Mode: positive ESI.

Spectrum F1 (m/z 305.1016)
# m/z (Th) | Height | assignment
257.265 | 10 | 
165.054 | 13 | C9H9O3+
153.054 | 100 | C8H9O3+
147.044 | 26 | C9H7O2+
123.044 | 23 | C7H7O2+
Annotation: Composition C16H17O6+; not identified further. Estimated probability 1.00. Elutes at 555 s.

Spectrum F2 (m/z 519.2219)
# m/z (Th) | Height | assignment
405.169 | 11 | C25H25O5+
387.160 | 16 | C25H23O4+
369.149 | 13 | C25H21O3+
359.162 | 11 | C24H23O3+
345.148 | 15 | 
341.153 | 5 | C24H21O2+
327.139 | 10 | 
317.153 | 9 | 
299.145 | 9 | 
295.133 | 9 | C19H19O3+
253.086 | 11 | C16H13O3+
213.090 | 7 | C14H13O2+
211.075 | 11 | C14H11O2+
187.075 | 10 | C12H11O2+
161.059 | 13 | C10H9O2+
147.080 | 11 | C10H11O+
135.080 | 5 | C9H11O+
121.065 | 36 | C8H9O+
95.049 | 100 | C6H7O+
93.070 | 6 | C7H9+
81.033 | 11 | C5H5O+
67.054 | 15 | C5H7+
Annotation: Ion C27H35O10+, likely [M+H]+ of C27H34O10; structure open. Estimated probability 0.98. Elutes at 567 s.

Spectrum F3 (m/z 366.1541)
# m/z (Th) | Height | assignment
331.117 | 6 | C18H19O6+ loss of H2O + NH3
313.107 | 31 | C18H17O5+ loss of 2 H2O + NH3
207.064 | 9 | C11H11O4+
193.945 | 4 | 
181.049 | 92 | C9H9O4+
168.034 | 4 | 
163.075 | 20 | C10H11O2+
137.059 | 100 | C8H9O2+
Annotation: Ion C18H24NO7+, likely [M+NH4]+ of C18H20O7; structure open. Estimated probability 0.98. Elutes at 554 s.
Possible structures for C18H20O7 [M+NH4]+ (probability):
COc1cc(CC(CO)c2cc(C(=O)O)cc(OC)c2O)ccc1O 18%
other 82%

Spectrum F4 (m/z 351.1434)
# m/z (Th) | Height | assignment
333.133 | 5 | C18H21O6+ loss of H2O
320.125 | 5 | 
302.113 | 12 | C17H18O5+•
301.106 | 27 | C17H17O5+ loss of CH6O2
287.090 | 10 | C16H15O5+ loss of C2H8O2
286.082 | 9 | 
273.111 | 13 | C16H17O4+ loss of C2H6O3
270.087 | 6 | 
269.080 | 16 | C16H13O4+ loss of C2H10O3
259.096 | 8 | C15H15O4+ loss of C3H8O3
258.088 | 5 | 
241.086 | 16 | C15H13O3+
115.039 | 6 | C5H7O3+
105.055 | 100 | C4H9O3+
61.065 | 5 | C3H9O+
Annotation: Ion C18H23O7+, likely [M+H]+ of C18H22O7; structure open. Estimated probability 0.85. Elutes at 544 s.

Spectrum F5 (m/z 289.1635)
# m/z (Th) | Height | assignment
235.133 | 24 | C14H19O3+ loss of 3 H2O
217.122 | 100 | C14H17O2+ loss of H8O4
211.132 | 18 | C12H19O3+ loss of C2H6O3
199.111 | 38 | C14H15O+ loss of H10O5
193.122 | 37 | C12H17O2+ loss of C2H8O4
189.127 | 25 | C13H17O+
175.111 | 35 | C12H15O+
171.116 | 17 | C13H15+
165.127 | 18 | C11H17O+
157.101 | 15 | C12H13+
151.039 | 14 | C8H7O3+
147.117 | 41 | C11H15+
139.075 | 27 | C8H11O2+
139.039 | 28 | C7H7O3+
135.044 | 34 | C8H7O2+
123.044 | 19 | C7H7O2+
121.065 | 87 | C8H9O+
119.085 | 16 | C9H11+
109.065 | 27 | C7H9O+
97.065 | 20 | C6H9O+
93.070 | 27 | C7H9+
81.070 | 19 | C6H9+
Annotation: Ion C14H25O6+, likely [M+H]+ of C14H24O6; structure open. Estimated probability 0.96. Elutes at 544 s.
Possible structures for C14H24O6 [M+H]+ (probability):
3,10-dihydroxy-4,9-dimethyldodec-6-enedioic acid, CC(CC=CCC(C)C(O)CC(=O)O)C(O)CC(=O)O 30%
other 70%

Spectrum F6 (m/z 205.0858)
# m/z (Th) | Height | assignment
189.091 | 11 | 
171.101 | 7 | 
165.091 | 30 | 
162.100 | 6 | 
161.096 | 100 | C11H13O+ loss of CO2
149.096 | 6 | C10H13O+ loss of C2O2
147.080 | 14 | C10H11O+ loss of C2H2O2
143.086 | 23 | C11H11+ loss of CH2O3
137.096 | 72 | 
133.101 | 15 | C10H13+ loss of C2O3
128.062 | 5 | 
125.986 | 6 | 
125.096 | 4 | 
119.086 | 8 | C9H11+ loss of C3H2O3
109.101 | 26 | 
105.069 | 8 | C8H9+
95.085 | 6 | 
95.049 | 5 | C6H7O+
84.960 | 23 | 
79.054 | 5 | C6H7+
73.065 | 19 | C4H9O+
Annotation: Composition C12H13O3+; not identified further. Estimated probability 1.00. Elutes at 561 s.
Possible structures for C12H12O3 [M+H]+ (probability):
2,2-Dimethyl-2H-chromene-6-carboxylic acid, CC1(C)C=Cc2cc(C(=O)O)ccc2O1 19%
other 81%

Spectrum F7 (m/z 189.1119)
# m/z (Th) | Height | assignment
189.111 | 6 | C9H17O4+ precursor
171.101 | 34 | C9H15O3+ loss of H2O
161.096 | 10 | 
153.091 | 7 | C9H13O2+ loss of 2 H2O
149.023 | 28 | 
147.080 | 4 | 
143.085 | 4 | 
135.081 | 10 | C9H11O+ loss of 3 H2O
126.099 | 5 | 
125.096 | 98 | C8H13O+ loss of CH2O2 + H2O
111.080 | 4 | C7H11O+ loss of C2H6O3
107.085 | 27 | C8H11+ loss of CH6O4
98.104 | 4 | 
97.101 | 100 | C7H13+ loss of C2H4O4
93.070 | 4 | C7H9+ loss of C2H8O4
83.085 | 19 | C6H11+
81.070 | 10 | C6H9+
79.054 | 11 | C6H7+
69.070 | 10 | C5H9+
69.034 | 8 | C4H5O+
67.054 | 11 | C5H7+
55.054 | 28 | C4H7+
Annotation: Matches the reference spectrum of Azelaic acid. Formula C9H16O4, ion [M+H]+, structure O=C(O)CCCCCCCC(=O)O. Class: Lipids and lipid-like molecules / Fatty Acyls. Elutes at 561 s.

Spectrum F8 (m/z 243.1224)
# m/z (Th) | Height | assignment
207.100 | 7 | C12H15O3+ loss of 2 H2O
201.966 | 5 | 
189.091 | 10 | C12H13O2+ loss of 3 H2O
179.106 | 9 | C11H15O2+ loss of CH2O2 + H2O
165.090 | 44 | C10H13O2+ loss of C2H6O3
161.096 | 100 | C11H13O+ loss of CH6O4
147.080 | 13 | C10H11O+ loss of C2H8O4
143.085 | 11 | C11H11+
137.096 | 65 | C9H13O+
137.060 | 7 | C8H9O2+
133.101 | 6 | C10H13+
119.085 | 12 | C9H11+
109.101 | 26 | C8H13+
109.065 | 5 | C7H9O+
99.044 | 7 | C5H7O2+
81.070 | 11 | C6H9+
79.054 | 5 | C6H7+
76.947 | 5 | 
Annotation: Composition C12H19O5+; not identified further. This ion alone may not settle the call. Estimated probability 0.98. Elutes at 557 s.

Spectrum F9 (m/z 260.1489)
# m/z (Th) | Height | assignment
207.101 | 26 | C12H15O3+ loss of 2 H2O + NH3
197.117 | 3 | 
189.091 | 29 | C12H13O2+ loss of H9NO3
179.106 | 17 | C11H15O2+ loss of CH7NO3
166.094 | 3 | 
165.091 | 62 | C10H13O2+ loss of C2H9NO3
162.100 | 3 | 
161.096 | 100 | C11H13O+ loss of CH9NO4
147.080 | 10 | C10H11O+
143.085 | 9 | C11H11+
137.096 | 74 | C9H13O+
133.101 | 13 | C10H13+
119.085 | 8 | C9H11+
109.101 | 22 | C8H13+
105.070 | 5 | C8H9+
99.044 | 3 | 
81.070 | 7 | C6H9+
79.054 | 8 | C6H7+
Annotation: Ion C12H22NO5+, likely [M+NH4]+ of C12H18O5; structure open. Estimated probability 0.98. Elutes at 557 s.

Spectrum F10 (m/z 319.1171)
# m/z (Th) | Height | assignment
207.065 | 17 | C11H11O4+
179.070 | 11 | C10H11O3+
168.073 | 6 | 
167.070 | 100 | C9H11O3+
165.054 | 21 | C9H9O3+
161.060 | 3 | C10H9O2+
147.044 | 31 | C9H7O2+
123.044 | 54 | C7H7O2+
119.049 | 4 | C8H7O+
97.028 | 7 | C5H5O2+
95.085 | 3 | C7H11+
Annotation: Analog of 3`,4,4`,5,7-Pentahydroxyflavan (Oc1cc(O)c2c(c1)OC(c1ccc(O)c(O)c1)CC2O); mass difference +28.0313, +C2H4. (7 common, 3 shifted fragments) Formula C17H18O6, [M+H]+. The formula is firmer than the structure. Elutes at 555 s.

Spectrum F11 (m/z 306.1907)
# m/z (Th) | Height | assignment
253.144 | 6 | C14H21O4+ loss of 2 H2O + NH3
235.132 | 40 | C14H19O3+ loss of H9NO3
218.126 | 8 | 
217.122 | 100 | C14H17O2+ loss of H11NO4
211.133 | 15 | C12H19O3+ loss of C2H9NO3
207.138 | 8 | C13H19O2+ loss of CH9NO4
199.111 | 24 | 
193.122 | 25 | C12H17O2+
189.127 | 19 | C13H17O+
175.111 | 20 | C12H15O+
171.117 | 12 | C13H15+
165.127 | 10 | C11H17O+
161.133 | 8 | C12H17+
147.117 | 21 | C11H15+
139.075 | 20 | C8H11O2+
133.101 | 7 | C10H13+
121.065 | 57 | C8H9O+
109.064 | 16 | C7H9O+
107.085 | 7 | C8H11+
97.065 | 10 | C6H9O+
93.070 | 11 | C7H9+
81.070 | 8 | C6H9+
Annotation: Ion C14H28NO6+, likely [M+NH4]+ of C14H24O6; structure open. Estimated probability 0.97. Elutes at 544 s.
Possible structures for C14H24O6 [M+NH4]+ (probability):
3,10-dihydroxy-4,9-dimethyldodec-6-enedioic acid, CC(CC=CCC(C)C(O)CC(=O)O)C(O)CC(=O)O 29%
other 71%

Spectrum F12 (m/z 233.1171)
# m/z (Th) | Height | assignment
233.116 | 85 | C14H17O3+ precursor
217.106 | 67 | 
215.107 | 30 | C14H15O2+ loss of H2O
205.123 | 12 | C13H17O2+ loss of CO
203.107 | 100 | C13H15O2+ loss of CH2O
200.084 | 16 | C13H12O2+•
200.059 | 9 | 
188.084 | 53 | C12H12O2+•
174.104 | 8 | 
173.081 | 33 | 
171.138 | 8 | 
155.070 | 15 | C8H11O3+ loss of C6H6
111.044 | 12 | C6H7O2+
95.085 | 9 | C7H11+
Annotation: Composition C14H17O3+; not identified further. Estimated probability 1.00. Elutes at 566 s.

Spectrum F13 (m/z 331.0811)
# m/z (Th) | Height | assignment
331.081 | 51 | C17H15O7+ precursor
316.057 | 6 | 
299.054 | 8 | C16H11O6+ loss of CH4O
271.060 | 9 | C15H11O5+ loss of C2H4O2
257.081 | 6 | C15H13O4+ loss of C2H2O3
219.066 | 7 | C12H11O4+
215.070 | 6 | C13H11O3+
207.065 | 99 | C11H11O4+
197.061 | 5 | 
195.066 | 7 | C10H11O4+
181.049 | 5 | C9H9O4+
177.054 | 32 | C10H9O3+
177.018 | 17 | C9H5O4+
165.054 | 30 | C9H9O3+
154.062 | 100 | C8H10O3+•
153.055 | 31 | C8H9O3+
149.024 | 19 | C8H5O3+
139.039 | 16 | C7H7O3+
123.044 | 15 | C7H7O2+
107.049 | 87 | C7H7O+
98.984 | 17 | 
91.054 | 16 | C7H7+
Annotation: Composition C17H15O7+; not identified further. Estimated probability 0.91. Elutes at 550 s.

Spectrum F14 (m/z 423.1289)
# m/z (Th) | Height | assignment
226.083 | 18 | C11H14O5+•
225.075 | 6 | C11H13O5+
208.073 | 100 | C11H12O4+•
207.065 | 9 | C11H11O4+
197.081 | 7 | C10H13O4+
197.044 | 28 | C9H9O5+
196.073 | 6 | 
193.051 | 4 | 
183.065 | 6 | C9H11O4+
181.049 | 74 | C9H9O4+
180.078 | 33 | C10H12O3+•
177.054 | 5 | C10H9O3+
167.069 | 6 | C9H11O3+
165.055 | 25 | C9H9O3+
155.071 | 6 | C8H11O3+
153.054 | 15 | C8H9O3+
137.059 | 21 | C8H9O2+
123.044 | 8 | C7H7O2+
119.943 | 4 | 
82.868 | 3 | 
Annotation: Ion C20H23O10+, likely [M+H]+ of C20H22O10; structure open. Estimated probability 0.97. Elutes at 566 s.
Possible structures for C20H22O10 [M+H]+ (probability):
COc1cc(C(=O)C(CO)Oc2c(OC)cc(C(=O)O)cc2OC)cc(OC)c1O 47%
other 53%

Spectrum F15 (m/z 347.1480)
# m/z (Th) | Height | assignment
304.230 | 8 | 
286.220 | 29 | 
193.086 | 10 | C11H13O3+
175.076 | 7 | C11H11O2+
167.070 | 100 | C9H11O3+
156.959 | 7 | 
151.040 | 6 | C8H7O3+
137.059 | 7 | C8H9O2+
75.026 | 68 | 
57.007 | 5 | 
Annotation: Ion C19H23O6+, likely [M+H]+ of C19H22O6; structure open. Estimated probability 0.91. Elutes at 547 s.

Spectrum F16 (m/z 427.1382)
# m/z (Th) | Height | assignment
421.037 | 7 | 
384.940 | 6 | 
302.025 | 5 | 
290.348 | 6 | 
275.092 | 41 | C15H15O5+
209.080 | 11 | C11H13O4+
207.065 | 26 | C11H11O4+
205.050 | 28 | C11H9O4+
192.077 | 12 | C11H12O3+•
191.070 | 12 | C11H11O3+
183.066 | 8 | 
179.070 | 12 | C10H11O3+
177.054 | 29 | C10H9O3+
167.069 | 7 | C9H11O3+
165.054 | 24 | C9H9O3+
155.071 | 7 | 
149.059 | 12 | C9H9O2+
147.044 | 23 | C9H7O2+
139.039 | 8 | C7H7O3+
137.060 | 56 | C8H9O2+
123.044 | 100 | C7H7O2+
95.049 | 6 | C6H7O+
Annotation: Ion C23H23O8+, likely [M+H]+ of C23H22O8; structure open. Estimated probability 0.82. Elutes at 556 s.
Possible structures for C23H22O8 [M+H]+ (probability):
COc1cc(O)c(C2CC(c3ccc(O)c(O)c3)Oc3cc(O)cc(O)c32)c(OC)c1 37%
other 63%

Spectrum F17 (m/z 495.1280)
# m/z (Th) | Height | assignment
443.913 | 4 | 
435.108 | 19 | C24H19O8+ loss of C2H4O2
432.874 | 4 | 
299.360 | 4 | 
297.076 | 9 | C17H13O5+
283.059 | 5 | C16H11O5+
233.082 | 15 | C13H13O4+
220.828 | 4 | 
202.247 | 4 | 
191.034 | 7 | C10H7O4+
175.040 | 6 | C10H7O3+
165.055 | 17 | C9H9O3+
147.044 | 6 | C9H7O2+
139.039 | 6 | C7H7O3+
124.047 | 5 | 
123.044 | 100 | C7H7O2+
98.026 | 3 | 
Annotation: Ion C26H23O10+, likely [M+H]+ of C26H22O10; structure open. Estimated probability 0.93. Elutes at 567 s.

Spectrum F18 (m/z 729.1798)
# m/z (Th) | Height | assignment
289.070 | 6 | C15H13O6+
287.054 | 32 | C15H11O6+
285.076 | 10 | C16H13O5+
283.060 | 11 | C16H11O5+
275.054 | 12 | C14H11O6+
271.060 | 35 | C15H11O5+
269.044 | 4 | 
261.076 | 4 | 
259.059 | 22 | C14H11O5+
257.045 | 6 | C14H9O5+
247.059 | 24 | C13H11O5+
245.044 | 4 | C13H9O5+
233.045 | 11 | C12H9O5+
229.049 | 5 | C13H9O4+
167.034 | 4 | C8H7O4+
163.039 | 32 | C9H7O3+
151.039 | 74 | C8H7O3+
139.039 | 100 | C7H7O3+
135.044 | 70 | C8H7O2+
127.039 | 63 | C6H7O3+
123.044 | 59 | C7H7O2+
111.044 | 11 | C6H7O2+
Annotation: Composition C38H33O15+; not identified further. Class: Flavonoids. Estimated probability 0.98. Elutes at 559 s.

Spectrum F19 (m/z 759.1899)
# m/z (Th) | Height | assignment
301.070 | 4 | 
299.055 | 4 | C16H11O6+
287.054 | 43 | C15H11O6+
283.060 | 13 | C16H11O5+
275.052 | 16 | 
273.076 | 8 | C15H13O5+
271.060 | 27 | C15H11O5+
261.075 | 5 | C14H13O5+
259.059 | 24 | C14H11O5+
257.043 | 5 | C14H9O5+
247.060 | 32 | C13H11O5+
233.045 | 10 | C12H9O5+
231.064 | 4 | C13H11O4+
191.034 | 4 | 
181.049 | 47 | C9H9O4+
163.038 | 31 | C9H7O3+
151.039 | 39 | C8H7O3+
139.039 | 100 | C7H7O3+
135.044 | 67 | C8H7O2+
127.039 | 71 | C6H7O3+
123.044 | 72 | C7H7O2+
111.044 | 4 | C6H7O2+
Annotation: Composition C39H35O16+; not identified further. Estimated probability 0.99. Elutes at 559 s.

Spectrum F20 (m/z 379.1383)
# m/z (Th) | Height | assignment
301.106 | 8 | C17H17O5+ loss of C2H6O3
273.114 | 5 | 
241.087 | 4 | 
219.102 | 14 | C13H15O3+
207.064 | 12 | C11H11O4+
193.085 | 6 | C11H13O3+
181.049 | 100 | C9H9O4+
167.071 | 16 | C9H11O3+
140.859 | 4 | 
139.040 | 7 | C7H7O3+
123.044 | 6 | C7H7O2+
122.931 | 4 | 
88.124 | 4 | 
Annotation: Ion C19H23O8+, likely [M+H]+ of C19H22O8; structure open. Estimated probability 0.79. Elutes at 551 s.
Possible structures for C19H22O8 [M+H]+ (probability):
COc1cc(C(=O)C(CO)Oc2c(OC)cccc2OC)cc(OC)c1O 20%
COc1cc(C(=O)C(CO)c2cc(OC)c(O)c(OC)c2)cc(OC)c1O 7%
COc1cc(C(CO)C(=O)c2cc(OC)c(O)c(OC)c2)c(OC)cc1O 4%
other 69%

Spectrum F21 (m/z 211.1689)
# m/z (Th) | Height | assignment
197.014 | 48 | 
193.159 | 19 | C13H21O+ loss of H2O
193.123 | 15 | 
193.086 | 63 | 
179.003 | 14 | 
175.148 | 51 | C13H19+ loss of 2 H2O
167.070 | 15 | 
165.091 | 15 | 
162.068 | 18 | 
149.060 | 86 | 
137.059 | 15 | 
135.117 | 44 | C10H15+ loss of C3H8O2
133.101 | 19 | C10H13+ loss of C3H10O2
125.096 | 12 | C8H13O+ loss of C5H10O
119.085 | 20 | 
109.101 | 19 | C8H13+
107.085 | 100 | C8H11+
105.070 | 49 | C8H9+
105.034 | 25 | 
81.070 | 10 | C6H9+
79.054 | 11 | C6H7+
69.934 | 9 | 
Annotation: Composition C13H23O2+; not identified further. Possibly formed in the source. Estimated probability 0.98. Elutes at 554 s.

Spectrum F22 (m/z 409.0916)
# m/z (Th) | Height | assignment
409.092 | 22 | C22H17O8+ precursor
287.055 | 11 | C15H11O6+
258.049 | 8 | 
257.044 | 100 | C14H9O5+
245.045 | 14 | C13H9O5+
139.039 | 7 | C7H7O3+
123.044 | 6 | C7H7O2+
Annotation: Ion C22H17O8+, likely [M+H]+ of C22H16O8; structure open. Estimated probability 0.99. Elutes at 558 s.
Possible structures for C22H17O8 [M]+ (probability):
Oc1cc(O)c2cc3c4c(c(O)cc3[o+]c2c1)CC(O)C(c1ccc(O)c(O)c1)O4 14%
other 86%

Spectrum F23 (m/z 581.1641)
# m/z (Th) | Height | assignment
273.075 | 13 | C15H13O5+
165.054 | 11 | C9H9O3+
147.044 | 9 | C9H7O2+
139.039 | 100 | C7H7O3+
123.044 | 27 | C7H7O2+
Annotation: Composition C30H29O12+; not identified further. Estimated probability 0.99. Elutes at 542 s.

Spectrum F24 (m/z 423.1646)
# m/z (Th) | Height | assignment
208.071 | 4 | 
198.084 | 3 | 
197.081 | 100 | C10H13O4+
181.049 | 16 | C9H9O4+
179.070 | 4 | C10H11O3+
167.070 | 67 | C9H11O3+
155.070 | 4 | C8H11O3+
Annotation: Ion C21H27O9+, likely [M+H]+ of C21H26O9; structure open. Estimated probability 0.96. Elutes at 549 s.
Possible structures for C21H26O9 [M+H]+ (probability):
COc1cc(C(=O)C(CO)Oc2c(OC)cc(C(C)O)cc2OC)cc(OC)c1O (in silico) 9%
COc1cc(C(CO)C(=O)C(CO)c2cc(OC)c(O)c(OC)c2)cc(OC)c1O 5%
COc1cc(C(O)C(CO)Oc2c(OC)cc(C(=O)CCO)cc2OC)ccc1O 4%
other 82%

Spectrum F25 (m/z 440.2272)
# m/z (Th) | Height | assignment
298.831 | 4 | 
265.234 | 4 | 
233.118 | 4 | C14H17O3+
214.060 | 4 | 
206.869 | 4 | 
193.086 | 29 | C11H13O3+
181.086 | 8 | C10H13O3+
167.070 | 100 | C9H11O3+
163.075 | 16 | C10H11O2+
151.076 | 4 | 
139.039 | 7 | C7H7O3+
123.044 | 4 | C7H7O2+
112.008 | 4 | 
108.842 | 4 | 
78.075 | 4 | 
69.902 | 3 | 
52.056 | 3 | 
Annotation: Ion C22H34NO8+, likely [M+NH4]+ of C22H30O8; structure open. Estimated probability 0.96. Elutes at 542 s.
Possible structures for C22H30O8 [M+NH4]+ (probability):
5,5'-Dimethoxysecoisolariciresinol, COc1cc(CC(CO)C(CO)Cc2cc(OC)c(O)c(OC)c2)cc(OC)c1O 34%
COc1cc(CC(O)C(O)CC(O)CCc2cc(OC)c(O)c(OC)c2)ccc1O 5%
other 61%

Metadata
The study covers: Bacteria, Fungi
MS platform: Q Exactive Plus
Study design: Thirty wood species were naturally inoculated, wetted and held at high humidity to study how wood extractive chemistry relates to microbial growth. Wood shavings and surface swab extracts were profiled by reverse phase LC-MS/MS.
This injection: material: wood shavings extract; extract: 50% methanol soak; method: reverse phase LC-MS/MS, Q Exactive Plus
Study: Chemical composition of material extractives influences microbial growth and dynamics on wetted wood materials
